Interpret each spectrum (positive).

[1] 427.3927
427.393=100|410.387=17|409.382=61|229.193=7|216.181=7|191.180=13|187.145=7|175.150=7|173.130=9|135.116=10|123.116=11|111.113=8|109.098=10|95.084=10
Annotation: Composition C30H51O+; not identified further. tR 9.6 min.
Peak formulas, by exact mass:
  95.084 C7H11+
  123.116 C9H15+
  135.116 C10H15+
  191.180 C14H23+
  229.193 C17H25+
  409.382 C30H49+
  427.393 C30H51O+ (precursor)

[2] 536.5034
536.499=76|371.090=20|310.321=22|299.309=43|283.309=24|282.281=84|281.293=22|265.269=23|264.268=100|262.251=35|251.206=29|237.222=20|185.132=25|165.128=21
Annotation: Level 3: Cer 34:2;O2 | C34H65NO3 | [M+H]+. tR 9.6 min.
Peak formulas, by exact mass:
  165.128 C11H17O+
  185.132 C14H17+
  237.222 C16H29O+
  262.251 C18H32N+
  264.268 C18H34N+
  282.281 C18H36NO+
  536.499 C34H66NO3+ (precursor)

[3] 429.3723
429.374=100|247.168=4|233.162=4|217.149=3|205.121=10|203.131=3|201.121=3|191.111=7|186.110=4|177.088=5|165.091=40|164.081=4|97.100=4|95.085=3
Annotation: Composition C29H49O2+; not identified further. tR 9.8 min.
Peak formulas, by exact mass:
  95.085 C7H11+
  97.100 C7H13+
  165.091 C10H13O2+
  205.121 C13H17O2+
  247.168 C16H23O2+
  429.374 C29H49O2+ (precursor)

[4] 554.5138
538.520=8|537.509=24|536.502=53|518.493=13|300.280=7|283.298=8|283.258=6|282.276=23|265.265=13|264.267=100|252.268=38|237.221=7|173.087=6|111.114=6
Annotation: Likely formula C34H67NO4 ([M+H]+, ion C34H68NO4+). tR 9.6 min.
Peak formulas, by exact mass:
  237.221 C16H29O+
  252.268 C17H34N+
  264.267 C18H34N+
  282.276 C18H36NO+
  283.298 C19H39O+
  518.493 C34H64NO2+
  536.502 C34H66NO3+

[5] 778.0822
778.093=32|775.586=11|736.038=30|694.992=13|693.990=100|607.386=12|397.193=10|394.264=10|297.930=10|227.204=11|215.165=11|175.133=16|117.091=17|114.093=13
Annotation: Not annotated. tR 9.3 min.

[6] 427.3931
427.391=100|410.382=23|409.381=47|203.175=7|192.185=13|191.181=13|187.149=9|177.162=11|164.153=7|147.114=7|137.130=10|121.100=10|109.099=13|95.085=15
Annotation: Composition C30H51O+; not identified further. tR 9.7 min.
Structure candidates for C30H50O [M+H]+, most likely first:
  cycloartenol, CC(C)=CCCC(C)C1CCC2(C)C3CCC4C(C)(C)C(O)CCC45CC35CCC12C: 7%
  obtusifoliol, C=C(CCC(C)C1CCC2(C)C3=C(CCC12C)C1(C)CCC(O)C(C)C1CC3)C(C)C: 6%
  Isoarborinol, CC(C)C1CCC2C1(C)CCC1(C)C3CCC4C(C)(CCC(O)C4(C)C)C3=CCC21C: 4%
  CC(C)=CCCC(C)C1CCC2(C)C3=C(CCC12C)C1(C)C(O)CCC(C)(C)C1CC3: 4%
  none of these: 79%
Peak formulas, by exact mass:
  95.085 C7H11+
  121.100 C9H13+
  177.162 C13H21+
  187.149 C14H19+
  409.381 C30H49+
  427.391 C30H51O+ (precursor)

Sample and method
Source: Homo sapiens
Instrument: maXis
Preparation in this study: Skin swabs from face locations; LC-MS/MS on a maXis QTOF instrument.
Sample metadata: material: facial skin swab; time: day 1, 8 hours after first use; treatment: Colgate facial cleanser
Dataset: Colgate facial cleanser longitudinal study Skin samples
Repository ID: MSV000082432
